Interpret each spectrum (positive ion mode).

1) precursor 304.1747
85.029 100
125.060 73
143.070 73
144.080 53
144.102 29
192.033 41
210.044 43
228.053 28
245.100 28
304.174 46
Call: Lipid: CAR 7:1;O2 (C14H25NO6, [M+H]+). Retention 1.4 min.
Peaks:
- m/z 85.029 C4H5O2+
- m/z 125.060 C7H9O2+
- m/z 143.070 C7H11O3+
- m/z 144.080 C10H10N+
- m/z 144.102 C7H14NO2+
- m/z 304.174 C14H26NO6+ (precursor)

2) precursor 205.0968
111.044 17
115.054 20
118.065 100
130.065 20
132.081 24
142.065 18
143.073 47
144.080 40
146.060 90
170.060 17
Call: [M+H]+ of C11H12N2O2. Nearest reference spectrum Tryptophan, NC(Cc1c[nH]c2ccccc12)C(=O)O; the fit is partial, so an isomer is as likely. Class: Indoles and derivatives. Retention 1.1 min.
Peaks:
- m/z 115.054 C9H7+ (C2H6N2O2 lost)
- m/z 118.065 C8H8N+ (C3H5NO2 lost)
- m/z 130.065 C9H8N+ (C2H5NO2 lost)
- m/z 132.081 C9H10N+ (C2H3NO2 lost)
- m/z 142.065 C10H8N+ (CH5NO2 lost)
- m/z 143.073 C10H9N+•
- m/z 144.080 C10H10N+ (CH3NO2 lost)
- m/z 146.060 C9H8NO+ (C2H5NO lost)
- m/z 170.060 C11H8NO+ (H2O + NH3 lost)

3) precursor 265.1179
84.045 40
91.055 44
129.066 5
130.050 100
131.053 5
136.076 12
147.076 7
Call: C13H16N2O4, seen as [M+H]+. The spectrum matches Phenylacetylglutamine, N=C(O)CCC(N=C(O)Cc1ccccc1)C(=O)O (MSI level 2). (Organic acids and derivatives / Carboxylic acids and derivatives). Retention 1.5 min.
Peaks:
- m/z 84.045 C4H6NO+
- m/z 91.055 C7H7+ benzyl/tropylium
- m/z 129.066 C5H9N2O2+
- m/z 130.050 C5H8NO3+ from *C(CCC(=N)O)C(=O)O
- m/z 136.076 C8H10NO+ from *N=C(O)Cc1ccccc1
- m/z 147.076 C5H11N2O3+

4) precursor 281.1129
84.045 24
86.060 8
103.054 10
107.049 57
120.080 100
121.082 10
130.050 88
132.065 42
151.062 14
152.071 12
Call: Ion C13H17N2O5+, likely [M+H]+ of C13H16N2O5; structure open. Likely class: Carboxylic acids and derivatives. Retention 0.5 min.
Peaks:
- m/z 84.045 C4H6NO+
- m/z 86.060 C4H8NO+
- m/z 103.054 C8H7+
- m/z 107.049 C7H7O+
- m/z 120.080 C8H10N+
- m/z 130.050 C5H8NO3+
- m/z 132.065 C5H10NO3+
- m/z 151.062 C8H9NO2+•
- m/z 152.071 C8H10NO2+
Possible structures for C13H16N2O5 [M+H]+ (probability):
- 3-hydroxyphenylacetoylglutamine, NC(=O)CCC(NC(=O)Cc1cccc(O)c1)C(=O)O 0.07
- NC(=O)CCC(NC(=O)Cc1ccc(O)cc1)C(=O)O (in silico) 0.04
- none of these 0.89

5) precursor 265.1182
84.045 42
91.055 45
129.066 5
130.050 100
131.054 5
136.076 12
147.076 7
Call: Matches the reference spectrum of Phenylacetylglutamine. Formula C13H16N2O4, ion [M+H]+, structure N=C(O)CCC(N=C(O)Cc1ccccc1)C(=O)O. Class: Organic acids and derivatives > Carboxylic acids and derivatives. Retention 2.0 min.
Peaks:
- m/z 84.045 C4H6NO+
- m/z 91.055 C7H7+ benzyl/tropylium
- m/z 129.066 C5H9N2O2+
- m/z 130.050 C5H8NO3+ from *C(CCC(=N)O)C(=O)O
- m/z 136.076 C8H10NO+ from *N=C(O)Cc1ccccc1
- m/z 147.076 C5H11N2O3+

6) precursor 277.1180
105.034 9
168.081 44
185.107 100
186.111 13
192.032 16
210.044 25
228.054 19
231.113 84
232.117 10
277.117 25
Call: Ion C14H17N2O4+, likely [M+H]+ of C14H16N2O4; structure open. Likely class: Carboxylic acids and derivatives. Retention 1.4 min.
Peaks:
- m/z 105.034 C7H5O+
- m/z 168.081 C12H10N+
- m/z 185.107 C12H13N2+ (C2H4O4 lost)
- m/z 231.113 C13H15N2O2+ (CH2O2 lost)
- m/z 277.117 C14H17N2O4+ (precursor)
Possible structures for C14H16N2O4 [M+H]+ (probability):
- N#CCCC(NC(Cc1ccccc1)C(=O)O)C(=O)O (in silico) 0.16
- none of these 0.84

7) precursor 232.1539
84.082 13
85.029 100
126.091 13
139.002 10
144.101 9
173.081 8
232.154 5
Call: [M+H]+ of CAR 4:0, C11H21NO4 (rule-based lipid annotation). Retention 0.5 min.
Peaks:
- m/z 84.082 C5H10N+
- m/z 85.029 C4H5O2+
- m/z 126.091 C7H12NO+
- m/z 144.101 C7H14NO2+ (C4H8O2 lost)
- m/z 173.081 C8H13O4+ (C3H9N lost)
- m/z 232.154 C11H22NO4+ (precursor)

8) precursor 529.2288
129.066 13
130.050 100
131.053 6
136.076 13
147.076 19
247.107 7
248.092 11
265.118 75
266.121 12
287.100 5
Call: Composition C26H33N4O8+; not identified further. Likely class: Carboxylic acids and derivatives. Retention 1.5 min.
Peaks:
- m/z 129.066 C5H9N2O2+
- m/z 130.050 C5H8NO3+
- m/z 136.076 C8H10NO+
- m/z 147.076 C5H11N2O3+
- m/z 247.107 C13H15N2O3+
- m/z 248.092 C13H14NO4+
- m/z 265.118 C13H17N2O4+

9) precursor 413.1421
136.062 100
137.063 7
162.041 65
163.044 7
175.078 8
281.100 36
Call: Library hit: N6-Threonylcarbamoyladenosine; C15H20N6O8; [M+H]+; CC(O)C(NC(=O)Nc1ncnc2c1ncn2C1OC(CO)C(O)C1O)C(=O)O. Retention 2.1 min.
Peaks:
- m/z 136.062 C5H6N5+ protonated adenine
- m/z 162.041 C6H4N5O+
- m/z 281.100 C10H13N6O4+ from *n1cnc2c(NC(=O)NC(C(=O)O)C(C)O)ncnc21

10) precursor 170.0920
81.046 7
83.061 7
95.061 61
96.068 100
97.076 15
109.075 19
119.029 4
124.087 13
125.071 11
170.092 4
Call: 3-methylhistidine, C7H11N3O2, [M+H]+, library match (level 2). SMILES n1(C)cncc1CC(N)C(=O)O The spectrum does not separate it from 1-Methyl-L-histidine (Cn1cnc(CC(N)C(=O)O)c1). Retention 0.2 min.
Peaks:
- m/z 83.061 C4H7N2+ (C3H5NO2 lost)
- m/z 95.061 C5H7N2+ (C2H5NO2 lost)
- m/z 97.076 C5H9N2+ (C2H3NO2 lost)
- m/z 109.075 C6H9N2+ (CH3NO2 lost)
- m/z 125.071 C6H9N2O+ (CH3NO lost)
- m/z 170.092 C7H12N3O2+ (precursor)

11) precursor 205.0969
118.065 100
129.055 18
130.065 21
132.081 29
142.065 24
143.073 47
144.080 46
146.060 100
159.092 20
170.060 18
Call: [M+H]+ of Tryptophan (C11H12N2O2); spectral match. NC(Cc1c[nH]c2ccccc12)C(=O)O. Retention 0.9 min.
Peaks:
- m/z 118.065 C8H8N+ from *c1c[nH]c2ccccc12
- m/z 130.065 C9H8N+ indolylmethyl (quinolinium)
- m/z 132.081 C9H10N+ from *Cc1c[nH]c2ccccc12
- m/z 142.065 C10H8N+ (CH5NO2 lost)
- m/z 143.073 C10H9N+•
- m/z 144.080 C10H10N+ (CH3NO2 lost)
- m/z 146.060 C9H8NO+ (C2H5NO lost)
- m/z 159.092 C10H11N2+ tryptophan immonium
- m/z 170.060 C11H8NO+ (H2O + NH3 lost)

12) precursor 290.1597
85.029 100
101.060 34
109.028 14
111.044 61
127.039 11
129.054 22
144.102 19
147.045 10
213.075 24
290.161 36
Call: Lipid: CAR 6:1;O2 (C13H23NO6, [M+H]+). Only the carbons, unsaturation and extra oxygens of the chain are known. Retention 0.5 min.
Peaks:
- m/z 85.029 C4H5O2+
- m/z 101.060 C5H9O2+
- m/z 109.028 C6H5O2+
- m/z 111.044 C6H7O2+
- m/z 127.039 C6H7O3+
- m/z 129.054 C6H9O3+
- m/z 144.102 C7H14NO2+
- m/z 147.045 C9H7O2+
- m/z 213.075 C10H13O5+ (C3H11NO lost)
- m/z 290.161 C13H24NO6+ (precursor)

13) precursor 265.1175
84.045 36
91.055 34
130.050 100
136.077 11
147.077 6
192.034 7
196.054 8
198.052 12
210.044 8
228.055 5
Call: Tentative: Phenylacetylglutamine (C13H16N2O4, [M+H]+), N=C(O)CCC(N=C(O)Cc1ccccc1)C(=O)O, or a close isomer. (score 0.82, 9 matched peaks). Retention 1.4 min.
Peaks:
- m/z 84.045 C4H6NO+
- m/z 91.055 C7H7+
- m/z 130.050 C5H8NO3+
- m/z 147.077 C5H11N2O3+

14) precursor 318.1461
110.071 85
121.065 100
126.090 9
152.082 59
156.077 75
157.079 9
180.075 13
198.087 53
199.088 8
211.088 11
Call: Ion C16H20N3O4+, likely [M+H]+ of C16H19N3O4; structure open. Likely class: Carboxylic acids and derivatives. Retention 0.7 min.
Peaks:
- m/z 110.071 C5H8N3+
- m/z 121.065 C8H9O+
- m/z 152.082 C7H10N3O+
- m/z 156.077 C6H10N3O2+
- m/z 198.087 C8H12N3O3+

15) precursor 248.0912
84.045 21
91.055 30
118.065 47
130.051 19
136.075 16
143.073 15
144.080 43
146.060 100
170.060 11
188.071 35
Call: Ion C13H14NO4+, likely [M+H]+ of C13H13NO4; structure open. Retention 1.5 min.
Peaks:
- m/z 84.045 C4H6NO+
- m/z 91.055 C7H7+
- m/z 118.065 C8H8N+
- m/z 136.075 C8H10NO+
- m/z 143.073 C10H9N+•
- m/z 144.080 C10H10N+
- m/z 146.060 C9H8NO+
- m/z 170.060 C11H8NO+ (C2H6O3 lost)
- m/z 188.071 C11H10NO2+ (C2H4O2 lost)

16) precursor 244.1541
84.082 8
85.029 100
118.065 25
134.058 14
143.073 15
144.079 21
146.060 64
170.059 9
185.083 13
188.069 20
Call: Composition C12H22NO4+; not identified further. Likely class: Fatty Acyls. Retention 1.1 min.
Peaks:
- m/z 84.082 C5H10N+
- m/z 85.029 C4H5O2+
- m/z 118.065 C8H8N+
- m/z 143.073 C10H9N+•
- m/z 146.060 C9H8NO+ (C3H14O3 lost)

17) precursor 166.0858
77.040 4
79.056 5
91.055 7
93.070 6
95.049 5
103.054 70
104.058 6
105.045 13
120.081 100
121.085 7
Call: [M+H]+ of Phenylalanine (C9H11NO2); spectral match. NC(Cc1ccccc1)C(=O)O. Compound class: Carboxylic acids and derivatives. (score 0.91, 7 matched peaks). Retention 0.5 min.
Peaks:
- m/z 91.055 C7H7+ benzyl/tropylium
- m/z 93.070 C7H9+ from *Cc1ccccc1
- m/z 95.049 C6H7O+ (C3H5NO lost)
- m/z 103.054 C8H7+ (CH5NO2 lost)
- m/z 120.081 C8H10N+ phenylalanine immonium

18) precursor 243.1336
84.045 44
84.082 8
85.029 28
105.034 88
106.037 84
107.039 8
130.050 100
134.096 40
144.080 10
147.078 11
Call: Ion C11H19N2O4+, likely [M+H]+ of C11H18N2O4; structure open. Likely class: Carboxylic acids and derivatives. Retention 1.5 min.
Peaks:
- m/z 84.045 C4H6NO+
- m/z 84.082 C5H10N+
- m/z 85.029 C4H5O2+
- m/z 105.034 C7H5O+
- m/z 130.050 C5H8NO3+
- m/z 134.096 C9H12N+
- m/z 144.080 C10H10N+ (CH9NO4 lost)

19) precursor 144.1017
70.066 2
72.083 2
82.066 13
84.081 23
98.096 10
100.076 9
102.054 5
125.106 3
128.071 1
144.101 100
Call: Composition C7H14NO2+; not identified further. Retention 0.3 min.
Peaks:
- m/z 70.066 C4H8N+ (C3H6O2 lost)
- m/z 82.066 C5H8N+ (C2H6O2 lost)
- m/z 84.081 C5H10N+ (C2H4O2 lost)
- m/z 98.096 C6H12N+ (CH2O2 lost)
- m/z 100.076 C5H10NO+ (C2H4O lost)
- m/z 102.054 C4H8NO2+ (C3H6 lost)
- m/z 128.071 C6H10NO2+ (CH4 lost)
- m/z 144.101 C7H14NO2+ (precursor)

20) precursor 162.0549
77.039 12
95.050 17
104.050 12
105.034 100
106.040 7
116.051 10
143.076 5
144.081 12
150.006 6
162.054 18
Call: Composition C9H8NO2+; not identified further. Possibly formed in the source. Retention 1.3 min.
Peaks:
- m/z 77.039 C6H5+ (C3H3NO2 lost)
- m/z 95.050 C6H7O+ (C3HNO lost)
- m/z 104.050 C7H6N+ (C2H2O2 lost)
- m/z 105.034 C7H5O+ (C2H3NO lost)
- m/z 162.054 C9H8NO2+ (precursor)

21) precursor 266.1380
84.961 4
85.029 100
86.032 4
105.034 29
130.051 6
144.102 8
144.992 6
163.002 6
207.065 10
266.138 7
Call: Composition C14H20NO4+; not identified further. Likely class: Benzene and substituted derivatives. Retention 2.3 min.
Peaks:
- m/z 85.029 C4H5O2+
- m/z 105.034 C7H5O+
- m/z 130.051 C5H8NO3+
- m/z 144.102 C7H14NO2+
- m/z 207.065 C11H11O4+ (C3H9N lost)
- m/z 266.138 C14H20NO4+ (precursor)
Possible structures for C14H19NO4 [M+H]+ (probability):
- Benzoyl-carnitine, C[N+](C)(C)CC(CC(=O)[O-])OC(=O)c1ccccc1 0.30
- none of these 0.70

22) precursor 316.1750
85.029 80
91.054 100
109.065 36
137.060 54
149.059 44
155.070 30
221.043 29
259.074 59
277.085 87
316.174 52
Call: Level 3: CAR 8:2;O2 | C15H25NO6 | [M+H]+. Retention 1.7 min.
Peaks:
- m/z 85.029 C4H5O2+
- m/z 91.054 C7H7+
- m/z 109.065 C7H9O+
- m/z 137.060 C8H9O2+
- m/z 149.059 C9H9O2+
- m/z 155.070 C8H11O3+
- m/z 316.174 C15H26NO6+ (precursor)

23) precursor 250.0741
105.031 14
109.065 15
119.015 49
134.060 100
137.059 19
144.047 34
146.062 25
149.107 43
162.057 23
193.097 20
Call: Ion C9H16NO5S+, likely [M+H]+ of C9H15NO5S; structure open. Likely class: Carboxylic acids and derivatives. Retention 1.2 min.
Peaks:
- m/z 109.065 C7H9O+
- m/z 119.015 C4H7O2S+
- m/z 134.060 C8H8NO+
- m/z 144.047 C6H10NOS+
Possible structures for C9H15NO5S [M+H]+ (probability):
- CC(=O)NC(CSCC(C)C(=O)O)C(=O)O 0.12
- 2-(2-acetamido-2-carboxyethyl)sulfanylbutanoic acid, CCC(SCC(NC(C)=O)C(=O)O)C(=O)O 0.08
- CC(=O)NC(CSCCCC(=O)O)C(=O)O (in silico) 0.03
- none of these 0.77

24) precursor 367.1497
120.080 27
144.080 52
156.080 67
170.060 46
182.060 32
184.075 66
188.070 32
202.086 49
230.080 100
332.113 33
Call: Tentative: 1-beta-D-Glucopyranosyl-L-tryptophan (C17H22N2O7, [M+H]+), NC(Cc1cn(C2OC(CO)C(O)C(O)C2O)c2ccccc12)C(=O)O, or a close isomer. Class: Nucleoside and nucleotide analogues. Retention 0.5 min.
Peaks:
- m/z 144.080 C10H10N+
- m/z 156.080 C11H10N+
- m/z 170.060 C11H8NO+
- m/z 182.060 C12H8NO+
- m/z 184.075 C12H10NO+
- m/z 188.070 C11H10NO2+
- m/z 202.086 C12H12NO2+
- m/z 230.080 C13H12NO3+
- m/z 332.113 C17H18NO6+ (H2O + NH3 lost)

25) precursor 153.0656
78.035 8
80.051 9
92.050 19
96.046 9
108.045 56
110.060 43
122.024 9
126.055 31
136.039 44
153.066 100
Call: Level 3: C7H8N2O2 | [M+H]+ | N1-Methyl-2-pyridone-5-carboxamide or isomer | Cn1cc(C(=N)O)ccc1=O. Class: Pyridines and derivatives. Retention 0.4 min.
Peaks:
- m/z 78.035 C5H4N+ (C2H5NO2 lost)
- m/z 92.050 C6H6N+ (CH3NO2 lost)
- m/z 108.045 C6H6NO+ (CH3NO lost)
- m/z 110.060 C6H8NO+ (HNCO lost)
- m/z 122.024 C6H4NO2+ (CH5N lost)
- m/z 136.039 C7H6NO2+ (NH3 lost)

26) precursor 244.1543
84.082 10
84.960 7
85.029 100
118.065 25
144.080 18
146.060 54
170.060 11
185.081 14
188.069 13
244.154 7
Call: Composition C12H22NO4+; not identified further. Likely class: Fatty Acyls. Retention 1.2 min.
Peaks:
- m/z 85.029 C4H5O2+
- m/z 118.065 C8H8N+
- m/z 144.080 C10H10N+
- m/z 146.060 C9H8NO+ (C3H14O3 lost)
- m/z 185.081 C9H13O4+ (C3H9N lost)
- m/z 244.154 C12H22NO4+ (precursor)

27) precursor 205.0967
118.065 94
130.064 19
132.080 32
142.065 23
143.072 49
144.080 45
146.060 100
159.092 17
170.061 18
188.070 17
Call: Level 2: Tryptophan | C11H12N2O2 | [M+H]+ | NC(Cc1c[nH]c2ccccc12)C(=O)O. Retention 0.9 min.
Peaks:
- m/z 118.065 C8H8N+ from *c1c[nH]c2ccccc12
- m/z 130.064 C9H8N+ indolylmethyl (quinolinium)
- m/z 132.080 C9H10N+ from *Cc1c[nH]c2ccccc12
- m/z 142.065 C10H8N+ (CH5NO2 lost)
- m/z 143.072 C10H9N+•
- m/z 144.080 C10H10N+ (CH3NO2 lost)
- m/z 146.060 C9H8NO+ (C2H5NO lost)
- m/z 159.092 C10H11N2+ tryptophan immonium
- m/z 170.061 C11H8NO+ (H2O + NH3 lost)
- m/z 188.070 C11H10NO2+ (NH3 lost)

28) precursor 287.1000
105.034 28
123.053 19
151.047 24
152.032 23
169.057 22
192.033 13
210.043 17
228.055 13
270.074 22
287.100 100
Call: [M+Na]+ of C13H16N2O4: Phenylacetylglutamine, NC(=O)CCC(NC(=O)Cc1ccccc1)C(=O)O. Retention 1.5 min.
Peaks:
- m/z 105.034 C7H5O+
- m/z 123.053 C4H8N2NaO+
- m/z 151.047 C5H8N2NaO2+
- m/z 152.032 C5H7NNaO3+
- m/z 270.074 C13H13NNaO4+ (NH3 lost)
- m/z 287.100 C13H16N2NaO4+ (precursor)
Possible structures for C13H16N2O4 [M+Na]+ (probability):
- Phenylacetylglutamine, NC(=O)CCC(NC(=O)Cc1ccccc1)C(=O)O 0.92
- none of these 0.08

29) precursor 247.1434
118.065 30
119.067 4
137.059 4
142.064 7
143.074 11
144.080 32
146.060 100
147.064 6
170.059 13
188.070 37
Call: Composition C14H19N2O2+; not identified further. Likely class: Carboxylic acids and derivatives. Retention 1.4 min.
Peaks:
- m/z 118.065 C8H8N+
- m/z 137.059 C8H9O2+
- m/z 143.074 C10H9N+•
- m/z 144.080 C10H10N+
- m/z 146.060 C9H8NO+
- m/z 170.059 C11H8NO+ (C3H11NO lost)
- m/z 188.070 C11H10NO2+ (C3H9N lost)

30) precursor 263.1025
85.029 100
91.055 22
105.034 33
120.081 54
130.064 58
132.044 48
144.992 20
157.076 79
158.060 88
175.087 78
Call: Ion C13H15N2O4+, likely [M+H]+ of C13H14N2O4; structure open. Retention 2.2 min.
Peaks:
- m/z 85.029 C4H5O2+
- m/z 91.055 C7H7+
- m/z 105.034 C7H5O+
- m/z 120.081 C8H10N+
- m/z 130.064 C9H8N+
- m/z 132.044 C8H6NO+
- m/z 157.076 C10H9N2+
- m/z 158.060 C10H8NO+
- m/z 175.087 C10H11N2O+ (C3H4O3 lost)
Possible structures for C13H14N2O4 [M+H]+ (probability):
- 2-acetamido-3-(2-oxo-1,3-dihydroindol-3-yl)propanoic acid, CC(=O)NC(CC1C(=O)Nc2ccccc21)C(=O)O 0.30
- CC(=O)N1C(C(=O)O)CC2(O)c3ccccc3NC12 0.15
- none of these 0.55

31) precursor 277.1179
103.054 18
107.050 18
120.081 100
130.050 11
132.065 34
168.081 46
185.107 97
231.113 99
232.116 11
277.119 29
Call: Ion C14H17N2O4+, likely [M+H]+ of C14H16N2O4; structure open. Retention 0.6 min.
Peaks:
- m/z 103.054 C8H7+
- m/z 107.050 C7H7O+
- m/z 120.081 C8H10N+
- m/z 130.050 C5H8NO3+
- m/z 132.065 C5H10NO3+
- m/z 168.081 C12H10N+
- m/z 185.107 C12H13N2+ (C2H4O4 lost)
- m/z 231.113 C13H15N2O2+ (CH2O2 lost)
Possible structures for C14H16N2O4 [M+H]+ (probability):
- N#CCCC(NC(Cc1ccccc1)C(=O)O)C(=O)O (in silico) 0.16
- none of these 0.84

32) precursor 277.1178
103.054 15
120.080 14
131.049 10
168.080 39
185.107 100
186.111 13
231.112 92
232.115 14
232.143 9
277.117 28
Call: Ion C14H17N2O4+, likely [M+H]+ of C14H16N2O4; structure open. Likely class: Carboxylic acids and derivatives. Retention 1.0 min.
Peaks:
- m/z 103.054 C8H7+
- m/z 120.080 C8H10N+
- m/z 131.049 C9H7O+
- m/z 168.080 C12H10N+
- m/z 185.107 C12H13N2+ (C2H4O4 lost)
- m/z 231.112 C13H15N2O2+ (CH2O2 lost)
Possible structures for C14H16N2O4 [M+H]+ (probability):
- N#CCCC(NC(Cc1ccccc1)C(=O)O)C(=O)O (in silico) 0.16
- none of these 0.84

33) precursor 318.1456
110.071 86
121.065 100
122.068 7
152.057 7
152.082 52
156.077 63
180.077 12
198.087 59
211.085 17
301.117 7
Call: Ion C16H20N3O4+, likely [M+H]+ of C16H19N3O4; structure open. Retention 0.7 min.
Peaks:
- m/z 110.071 C5H8N3+
- m/z 121.065 C8H9O+
- m/z 152.082 C7H10N3O+
- m/z 156.077 C6H10N3O2+
- m/z 180.077 C8H10N3O2+
- m/z 198.087 C8H12N3O3+
- m/z 211.085 C10H13NO4+•
- m/z 301.117 C16H17N2O4+ (NH3 lost)

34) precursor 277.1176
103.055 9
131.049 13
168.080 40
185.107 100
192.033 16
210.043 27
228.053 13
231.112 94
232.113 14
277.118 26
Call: Ion C14H17N2O4+, likely [M+H]+ of C14H16N2O4; structure open. Retention 1.4 min.
Peaks:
- m/z 103.055 C8H7+
- m/z 131.049 C9H7O+
- m/z 168.080 C12H10N+
- m/z 185.107 C12H13N2+ (C2H4O4 lost)
- m/z 231.112 C13H15N2O2+ (CH2O2 lost)
- m/z 277.118 C14H17N2O4+ (precursor)
Possible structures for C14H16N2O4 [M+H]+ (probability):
- N#CCCC(NC(Cc1ccccc1)C(=O)O)C(=O)O (in silico) 0.16
- none of these 0.84

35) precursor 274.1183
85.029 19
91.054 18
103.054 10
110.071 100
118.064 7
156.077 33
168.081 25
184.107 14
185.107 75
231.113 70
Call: Ion C14H16N3O3+, likely [M+H]+ of C14H15N3O3; structure open. Likely class: Carboxylic acids and derivatives. Retention 0.7 min.
Peaks:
- m/z 85.029 C4H5O2+
- m/z 91.054 C7H7+
- m/z 103.054 C8H7+
- m/z 110.071 C5H8N3+
- m/z 156.077 C6H10N3O2+
- m/z 168.081 C12H10N+
- m/z 185.107 C12H13N2+ (C2H3NO3 lost)
- m/z 231.113 C13H15N2O2+ (HNCO lost)
Possible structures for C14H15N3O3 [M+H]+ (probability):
- O=C(Cc1ccccc1)NC(Cc1cnc[nH]1)C(=O)O 0.15
- none of these 0.85

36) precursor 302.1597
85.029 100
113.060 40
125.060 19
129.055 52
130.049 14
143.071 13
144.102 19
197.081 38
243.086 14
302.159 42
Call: Level 3: CAR 7:2;O2 | C14H23NO6 | [M+H]+. Retention 0.7 min.
Peaks:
- m/z 85.029 C4H5O2+
- m/z 113.060 C6H9O2+
- m/z 125.060 C7H9O2+
- m/z 129.055 C6H9O3+
- m/z 130.049 C5H8NO3+
- m/z 143.071 C7H11O3+
- m/z 144.102 C7H14NO2+
- m/z 197.081 C10H13O4+
- m/z 243.086 C11H15O6+ (C3H9N lost)
- m/z 302.159 C14H24NO6+ (precursor)

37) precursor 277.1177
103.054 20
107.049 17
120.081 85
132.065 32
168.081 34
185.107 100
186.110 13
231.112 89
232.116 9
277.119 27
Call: Ion C14H17N2O4+, likely [M+H]+ of C14H16N2O4; structure open. Likely class: Carboxylic acids and derivatives. Retention 0.7 min.
Peaks:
- m/z 103.054 C8H7+
- m/z 107.049 C7H7O+
- m/z 120.081 C8H10N+
- m/z 132.065 C5H10NO3+
- m/z 168.081 C12H10N+
- m/z 185.107 C12H13N2+ (C2H4O4 lost)
- m/z 231.112 C13H15N2O2+ (CH2O2 lost)
- m/z 277.119 C14H17N2O4+ (precursor)
Possible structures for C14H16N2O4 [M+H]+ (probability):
- N#CCCC(NC(Cc1ccccc1)C(=O)O)C(=O)O (in silico) 0.16
- none of these 0.84

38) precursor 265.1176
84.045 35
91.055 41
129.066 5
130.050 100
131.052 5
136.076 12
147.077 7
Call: [M+H]+, C13H16N2O4, N=C(O)CCC(N=C(O)Cc1ccccc1)C(=O)O, Phenylacetylglutamine [level 2]. Belongs to Organic acids and derivatives > Carboxylic acids and derivatives. Retention 1.5 min.
Peaks:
- m/z 84.045 C4H6NO+
- m/z 91.055 C7H7+ benzyl/tropylium
- m/z 129.066 C5H9N2O2+
- m/z 130.050 C5H8NO3+ from *C(CCC(=N)O)C(=O)O
- m/z 136.076 C8H10NO+ from *N=C(O)Cc1ccccc1
- m/z 147.077 C5H11N2O3+

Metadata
Sample origin: Homo sapiens
MS platform: impact
Study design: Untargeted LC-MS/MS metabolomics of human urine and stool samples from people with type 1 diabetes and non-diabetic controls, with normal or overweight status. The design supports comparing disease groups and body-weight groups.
Run details: method: C18 RP-UHPLC, positive mode, Bruker Maxis Impact; material: Urine; clinical group: type 1 diabetes
Data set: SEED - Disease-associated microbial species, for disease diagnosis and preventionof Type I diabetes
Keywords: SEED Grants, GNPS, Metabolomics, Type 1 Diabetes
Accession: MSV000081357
